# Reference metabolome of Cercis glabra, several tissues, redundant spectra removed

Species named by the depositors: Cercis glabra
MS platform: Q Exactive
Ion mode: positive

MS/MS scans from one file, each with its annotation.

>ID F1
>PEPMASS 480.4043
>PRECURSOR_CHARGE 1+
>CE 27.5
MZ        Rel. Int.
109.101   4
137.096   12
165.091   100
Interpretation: Ion formula C29H54NO4+; adduct and structure open. Likely class: Prenol lipids.
Peak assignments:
  109.101 = C8H13+
  137.096 = C9H13O+
  165.091 = C10H13O2+

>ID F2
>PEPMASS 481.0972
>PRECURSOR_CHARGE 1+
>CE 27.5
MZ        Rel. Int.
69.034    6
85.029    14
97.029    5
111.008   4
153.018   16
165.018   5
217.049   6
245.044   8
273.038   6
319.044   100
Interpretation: Level 2: Myricetin-3-O-galactoside | C21H20O13 | [M+H]+ | O=c1c(OC2OC(CO)C(O)C(O)C2O)c(-c2cc(O)c(O)c(O)c2)oc2cc(O)cc(O)c12 A positional isomer or stereoisomer could give the same spectrum. Class: Phenylpropanoids and polyketides > Flavonoids.
Peak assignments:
  69.034 = C4H5O+
  85.029 = C4H5O2+
  97.029 = C5H5O2+
  111.008 = C5H3O3+
  153.018 = C7H5O4+
  165.018 = C8H5O4+
  217.049 = C12H9O4+
  245.044 = C13H9O5+
  319.044 = C15H11O8+

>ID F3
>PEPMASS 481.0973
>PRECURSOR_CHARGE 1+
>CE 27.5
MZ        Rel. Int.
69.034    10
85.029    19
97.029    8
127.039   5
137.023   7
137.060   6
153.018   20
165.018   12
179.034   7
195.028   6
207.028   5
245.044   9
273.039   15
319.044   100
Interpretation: Myricetin-3-O-galactoside, C21H20O13, [M+H]+, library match (level 2). SMILES O=c1c(OC2OC(CO)C(O)C(O)C2O)c(-c2cc(O)c(O)c(O)c2)oc2cc(O)cc(O)c12 Regioisomers cannot be ruled out by MS2. Compound class: Phenylpropanoids and polyketides > Flavonoids.
Peak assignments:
  69.034 = C4H5O+
  85.029 = C4H5O2+
  97.029 = C5H5O2+
  127.039 = C6H7O3+
  137.023 = C7H5O3+
  153.018 = C7H5O4+
  165.018 = C8H5O4+
  179.034 = C9H7O4+
  195.028 = C9H7O5+
  207.028 = C10H7O5+
  245.044 = C13H9O5+
  273.039 = C14H9O6+
  319.044 = C15H11O8+

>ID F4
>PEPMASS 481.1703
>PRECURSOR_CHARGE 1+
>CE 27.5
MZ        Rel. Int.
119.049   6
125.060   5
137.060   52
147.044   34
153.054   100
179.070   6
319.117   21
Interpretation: Likely formula C23H28O11 ([M+H]+, ion C23H29O11+). Likely class: Flavonoids.
Peak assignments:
  119.049 = C8H7O+
  125.060 = C7H9O2+
  137.060 = C8H9O2+
  147.044 = C9H7O2+
  153.054 = C8H9O3+
  179.070 = C10H11O3+
  319.117 = C17H19O6+

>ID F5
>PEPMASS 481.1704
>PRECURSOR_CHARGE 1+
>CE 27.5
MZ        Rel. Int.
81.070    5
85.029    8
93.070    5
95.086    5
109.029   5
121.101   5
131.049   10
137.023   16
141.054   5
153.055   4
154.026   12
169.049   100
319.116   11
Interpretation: Formula C23H28O11 ([M+H]+), rings plus double bonds: 10. No structure assigned.
Peak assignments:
  81.070 = C6H9+
  85.029 = C4H5O2+
  93.070 = C7H9+
  95.086 = C7H11+
  109.029 = C6H5O2+
  121.101 = C9H13+
  131.049 = C9H7O+
  137.023 = C7H5O3+
  141.054 = C7H9O3+
  153.055 = C8H9O3+
  154.026 = C7H6O4+•
  169.049 = C8H9O4+

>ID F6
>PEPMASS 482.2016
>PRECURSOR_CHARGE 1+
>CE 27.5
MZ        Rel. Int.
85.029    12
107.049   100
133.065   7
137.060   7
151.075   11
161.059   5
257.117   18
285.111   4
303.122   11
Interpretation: Likely formula C23H28O10 ([M+NH4]+, ion C23H32NO10+).
Peak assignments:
  85.029 = C4H5O2+
  107.049 = C7H7O+
  133.065 = C9H9O+
  137.060 = C8H9O2+
  151.075 = C9H11O2+
  161.059 = C10H9O2+
  257.117 = C16H17O3+
  303.122 = C17H19O5+

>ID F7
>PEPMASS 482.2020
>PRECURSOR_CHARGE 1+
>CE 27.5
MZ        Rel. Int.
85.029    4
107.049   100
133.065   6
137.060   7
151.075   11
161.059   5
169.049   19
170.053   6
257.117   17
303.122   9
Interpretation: Likely formula C23H28O10 ([M+NH4]+, ion C23H32NO10+).
Peak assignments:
  85.029 = C4H5O2+
  107.049 = C7H7O+
  133.065 = C9H9O+
  137.060 = C8H9O2+
  151.075 = C9H11O2+
  161.059 = C10H9O2+
  169.049 = C8H9O4+
  257.117 = C16H17O3+
  303.122 = C17H19O5+

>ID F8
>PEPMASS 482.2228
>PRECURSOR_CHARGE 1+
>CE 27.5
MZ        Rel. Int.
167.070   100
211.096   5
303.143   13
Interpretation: Likely formula C20H32O12 ([M+NH4]+, ion C20H36NO12+).
Peak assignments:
  167.070 = C9H11O3+
  211.096 = C11H15O4+
  303.143 = C14H23O7+

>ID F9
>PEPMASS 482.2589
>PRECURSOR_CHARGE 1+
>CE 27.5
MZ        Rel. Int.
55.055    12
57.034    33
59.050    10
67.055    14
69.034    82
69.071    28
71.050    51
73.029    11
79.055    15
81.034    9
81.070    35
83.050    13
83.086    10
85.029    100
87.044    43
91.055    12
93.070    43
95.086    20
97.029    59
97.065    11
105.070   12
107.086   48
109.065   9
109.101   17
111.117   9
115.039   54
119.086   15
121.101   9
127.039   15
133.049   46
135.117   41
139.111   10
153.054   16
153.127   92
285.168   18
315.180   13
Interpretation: Level 3: related to the [M+NH4]+ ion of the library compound, CC(O)C=CC1C(C)CC(OC2OC(COC3OCC(O)(CO)C3O)C(O)C(O)C2O)CC1(C)C, with -C3H6 (-42.0470 Da). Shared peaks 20, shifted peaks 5. Ion C21H40NO11+, neutral C21H36O11. The scaffold is a hypothesis.
Peak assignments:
  55.055 = C4H7+
  57.034 = C3H5O+
  59.050 = C3H7O+
  67.055 = C5H7+
  69.034 = C4H5O+
  69.071 = C5H9+
  79.055 = C6H7+
  81.070 = C6H9+
  83.086 = C6H11+
  85.029 = C4H5O2+
  87.044 = C4H7O2+
  93.070 = C7H9+
  95.086 = C7H11+
  97.029 = C5H5O2+
  107.086 = C8H11+
  109.101 = C8H13+
  115.039 = C5H7O3+
  121.101 = C9H13+
  127.039 = C6H7O3+
  133.049 = C5H9O4+
  135.117 = C10H15+
  153.127 = C10H17O+
  315.180 = C16H27O6+

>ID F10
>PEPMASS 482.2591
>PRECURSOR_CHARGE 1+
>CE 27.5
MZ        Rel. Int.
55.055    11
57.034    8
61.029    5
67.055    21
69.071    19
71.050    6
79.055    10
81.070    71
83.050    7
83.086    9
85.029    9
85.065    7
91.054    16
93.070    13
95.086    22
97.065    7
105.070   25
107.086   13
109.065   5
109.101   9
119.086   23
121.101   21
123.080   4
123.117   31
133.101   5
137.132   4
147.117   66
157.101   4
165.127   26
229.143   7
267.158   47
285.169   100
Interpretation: Likely formula C21H36O11 ([M+NH4]+, ion C21H40NO11+).
Peak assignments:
  55.055 = C4H7+
  57.034 = C3H5O+
  61.029 = C2H5O2+
  67.055 = C5H7+
  69.071 = C5H9+
  71.050 = C4H7O+
  79.055 = C6H7+
  81.070 = C6H9+
  83.050 = C5H7O+
  83.086 = C6H11+
  85.029 = C4H5O2+
  85.065 = C5H9O+
  91.054 = C7H7+
  93.070 = C7H9+
  95.086 = C7H11+
  97.065 = C6H9O+
  105.070 = C8H9+
  107.086 = C8H11+
  109.065 = C7H9O+
  109.101 = C8H13+
  119.086 = C9H11+
  121.101 = C9H13+
  123.080 = C8H11O+
  123.117 = C9H15+
  133.101 = C10H13+
  137.132 = C10H17+
  147.117 = C11H15+
  157.101 = C12H13+
  165.127 = C11H17O+
  229.143 = C12H21O4+
  285.169 = C15H25O5+

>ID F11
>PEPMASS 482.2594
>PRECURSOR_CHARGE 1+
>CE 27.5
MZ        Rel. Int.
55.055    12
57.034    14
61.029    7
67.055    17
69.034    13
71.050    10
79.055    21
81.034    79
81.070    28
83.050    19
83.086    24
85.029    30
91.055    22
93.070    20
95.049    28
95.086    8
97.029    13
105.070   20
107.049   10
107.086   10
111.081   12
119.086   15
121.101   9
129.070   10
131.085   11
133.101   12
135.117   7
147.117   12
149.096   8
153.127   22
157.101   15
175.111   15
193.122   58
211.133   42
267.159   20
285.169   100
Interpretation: Likely formula C21H36O11 ([M+NH4]+, ion C21H40NO11+).
Peak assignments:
  55.055 = C4H7+
  57.034 = C3H5O+
  61.029 = C2H5O2+
  67.055 = C5H7+
  69.034 = C4H5O+
  71.050 = C4H7O+
  79.055 = C6H7+
  81.034 = C5H5O+
  81.070 = C6H9+
  83.050 = C5H7O+
  83.086 = C6H11+
  85.029 = C4H5O2+
  91.055 = C7H7+
  93.070 = C7H9+
  95.049 = C6H7O+
  95.086 = C7H11+
  97.029 = C5H5O2+
  105.070 = C8H9+
  107.049 = C7H7O+
  107.086 = C8H11+
  111.081 = C7H11O+
  119.086 = C9H11+
  121.101 = C9H13+
  129.070 = C10H9+
  131.085 = C10H11+
  133.101 = C10H13+
  135.117 = C10H15+
  147.117 = C11H15+
  149.096 = C10H13O+
  153.127 = C10H17O+
  157.101 = C12H13+
  175.111 = C12H15O+
  193.122 = C12H17O2+
  211.133 = C12H19O3+
  285.169 = C15H25O5+

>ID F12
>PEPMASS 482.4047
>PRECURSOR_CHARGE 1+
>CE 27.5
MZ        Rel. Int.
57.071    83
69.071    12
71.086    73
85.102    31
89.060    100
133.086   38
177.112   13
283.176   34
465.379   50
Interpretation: Likely formula C25H52O7 ([M+NH4]+, ion C25H56NO7+). Likely class: Organooxygen compounds.
Structure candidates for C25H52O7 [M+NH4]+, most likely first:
  30% CCCCCCCCCCCCCOCCOCCOCCOCCOCCOCCO
  11% CC(C)CCCCCCCCCCOCCOCCOCCOCCOCCOCCO
  59% none of these
Peak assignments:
  57.071 = C4H9+
  69.071 = C5H9+
  71.086 = C5H11+
  85.102 = C6H13+
  283.176 = C12H27O7+
  465.379 = C25H53O7+ loss of NH3

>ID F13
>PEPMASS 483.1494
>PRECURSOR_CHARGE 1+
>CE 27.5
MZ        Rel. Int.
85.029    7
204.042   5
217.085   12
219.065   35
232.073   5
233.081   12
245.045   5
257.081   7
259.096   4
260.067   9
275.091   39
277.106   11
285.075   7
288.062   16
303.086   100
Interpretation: Formula only (level 4): C22H26O12, [M+H]+.
Peak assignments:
  85.029 = C4H5O2+
  217.085 = C13H13O3+
  219.065 = C12H11O4+
  233.081 = C13H13O4+
  245.045 = C13H9O5+
  257.081 = C15H13O4+
  259.096 = C15H15O4+
  275.091 = C15H15O5+
  277.106 = C15H17O5+
  285.075 = C16H13O5+
  288.062 = C15H12O6+•
  303.086 = C16H15O6+

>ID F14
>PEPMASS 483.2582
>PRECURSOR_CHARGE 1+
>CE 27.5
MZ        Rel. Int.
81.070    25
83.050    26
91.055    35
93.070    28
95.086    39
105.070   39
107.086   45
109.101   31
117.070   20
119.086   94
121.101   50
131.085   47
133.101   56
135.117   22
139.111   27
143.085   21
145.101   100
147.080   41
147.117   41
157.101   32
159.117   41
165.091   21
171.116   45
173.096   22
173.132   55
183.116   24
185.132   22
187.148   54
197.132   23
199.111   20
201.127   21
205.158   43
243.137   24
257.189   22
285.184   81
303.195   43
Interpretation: Likely formula C25H38O9 ([M+H]+, ion C25H39O9+).
Peak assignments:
  81.070 = C6H9+
  83.050 = C5H7O+
  91.055 = C7H7+
  93.070 = C7H9+
  95.086 = C7H11+
  105.070 = C8H9+
  107.086 = C8H11+
  109.101 = C8H13+
  117.070 = C9H9+
  119.086 = C9H11+
  121.101 = C9H13+
  131.085 = C10H11+
  133.101 = C10H13+
  135.117 = C10H15+
  139.111 = C9H15O+
  143.085 = C11H11+
  145.101 = C11H13+
  147.080 = C10H11O+
  147.117 = C11H15+
  157.101 = C12H13+
  159.117 = C12H15+
  165.091 = C10H13O2+
  171.116 = C13H15+
  173.096 = C12H13O+
  173.132 = C13H17+
  183.116 = C14H15+
  185.132 = C14H17+
  187.148 = C14H19+
  197.132 = C15H17+
  199.111 = C14H15O+
  201.127 = C14H17O+
  205.158 = C14H21O+
  243.137 = C16H19O2+
  257.189 = C18H25O+
  285.184 = C19H25O2+
  303.195 = C19H27O3+

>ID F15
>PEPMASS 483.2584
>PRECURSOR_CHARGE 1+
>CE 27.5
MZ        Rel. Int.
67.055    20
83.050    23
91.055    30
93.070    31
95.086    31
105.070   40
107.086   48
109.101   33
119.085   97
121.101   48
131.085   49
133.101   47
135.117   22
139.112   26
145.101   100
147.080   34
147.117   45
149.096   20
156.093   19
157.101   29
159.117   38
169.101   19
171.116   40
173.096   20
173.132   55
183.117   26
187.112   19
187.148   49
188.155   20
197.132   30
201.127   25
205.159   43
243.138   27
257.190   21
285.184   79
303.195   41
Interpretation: Likely formula C25H38O9 ([M+H]+, ion C25H39O9+).
Peak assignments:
  67.055 = C5H7+
  83.050 = C5H7O+
  91.055 = C7H7+
  93.070 = C7H9+
  95.086 = C7H11+
  105.070 = C8H9+
  107.086 = C8H11+
  109.101 = C8H13+
  119.085 = C9H11+
  121.101 = C9H13+
  131.085 = C10H11+
  133.101 = C10H13+
  135.117 = C10H15+
  139.112 = C9H15O+
  145.101 = C11H13+
  147.080 = C10H11O+
  147.117 = C11H15+
  149.096 = C10H13O+
  156.093 = C12H12+•
  157.101 = C12H13+
  159.117 = C12H15+
  169.101 = C13H13+
  171.116 = C13H15+
  173.096 = C12H13O+
  173.132 = C13H17+
  183.117 = C14H15+
  187.112 = C13H15O+
  187.148 = C14H19+
  188.155 = C14H20+•
  197.132 = C15H17+
  201.127 = C14H17O+
  205.159 = C14H21O+
  243.138 = C16H19O2+
  257.190 = C18H25O+
  285.184 = C19H25O2+
  303.195 = C19H27O3+

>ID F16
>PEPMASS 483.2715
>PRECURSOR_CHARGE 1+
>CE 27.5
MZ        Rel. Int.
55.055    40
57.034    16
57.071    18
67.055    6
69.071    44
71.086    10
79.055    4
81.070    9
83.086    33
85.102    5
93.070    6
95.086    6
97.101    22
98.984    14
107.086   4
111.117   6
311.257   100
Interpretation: Likely formula C22H43O9P ([M+H]+, ion C22H44O9P+). Likely class: Glycerophospholipids.
Peak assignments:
  55.055 = C4H7+
  57.034 = C3H5O+
  57.071 = C4H9+
  67.055 = C5H7+
  69.071 = C5H9+
  71.086 = C5H11+
  79.055 = C6H7+
  81.070 = C6H9+
  83.086 = C6H11+
  85.102 = C6H13+
  93.070 = C7H9+
  95.086 = C7H11+
  97.101 = C7H13+
  98.984 = H4O4P+
  107.086 = C8H11+
  111.117 = C8H15+
  311.257 = C19H35O3+

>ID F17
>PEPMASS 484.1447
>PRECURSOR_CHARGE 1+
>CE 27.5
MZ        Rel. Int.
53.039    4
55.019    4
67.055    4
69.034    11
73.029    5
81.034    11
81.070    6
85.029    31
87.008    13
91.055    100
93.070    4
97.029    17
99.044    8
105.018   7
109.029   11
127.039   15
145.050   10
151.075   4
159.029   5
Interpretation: Tentative composition C21H26NO12+.
Peak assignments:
  53.039 = C4H5+
  55.019 = C3H3O+
  67.055 = C5H7+
  69.034 = C4H5O+
  73.029 = C3H5O2+
  81.034 = C5H5O+
  81.070 = C6H9+
  85.029 = C4H5O2+
  87.008 = C3H3O3+
  91.055 = C7H7+
  93.070 = C7H9+
  97.029 = C5H5O2+
  99.044 = C5H7O2+
  105.018 = C3H5O4+
  109.029 = C6H5O2+
  127.039 = C6H7O3+
  145.050 = C6H9O4+
  151.075 = C9H11O2+
  159.029 = C6H7O5+

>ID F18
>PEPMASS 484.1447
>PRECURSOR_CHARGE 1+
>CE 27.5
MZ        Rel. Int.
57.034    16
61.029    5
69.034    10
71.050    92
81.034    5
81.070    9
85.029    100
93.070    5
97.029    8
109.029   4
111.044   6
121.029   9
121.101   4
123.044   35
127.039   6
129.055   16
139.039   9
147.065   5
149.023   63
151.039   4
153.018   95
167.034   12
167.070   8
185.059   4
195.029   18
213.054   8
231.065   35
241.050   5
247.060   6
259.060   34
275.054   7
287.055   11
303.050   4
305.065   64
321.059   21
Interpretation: Level 3: C21H22O12 | [M+NH4]+ | O=C1c2c(O)cc(O)cc2OC(c2ccc(O)c(OC3OC(CO)C(O)C(O)C3O)c2)C1O or isomer Could also be O=C1C(O)c2c(O)cc(O)cc2OC1c1ccc(O)c(OC2OC(CO)C(O)C(O)C2O)c1. Belongs to Flavonoids.
Peak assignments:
  85.029 = C4H5O2+
  93.070 = C7H9+
  97.029 = C5H5O2+
  121.029 = C7H5O2+
  123.044 = C7H7O2+
  127.039 = C6H7O3+
  149.023 = C8H5O3+
  151.039 = C8H7O3+
  153.018 = C7H5O4+
  167.034 = C8H7O4+
  185.059 = C12H9O2+
  195.029 = C9H7O5+
  231.065 = C13H11O4+
  241.050 = C14H9O4+
  259.060 = C14H11O5+
  287.055 = C15H11O6+
  305.065 = C15H13O7+
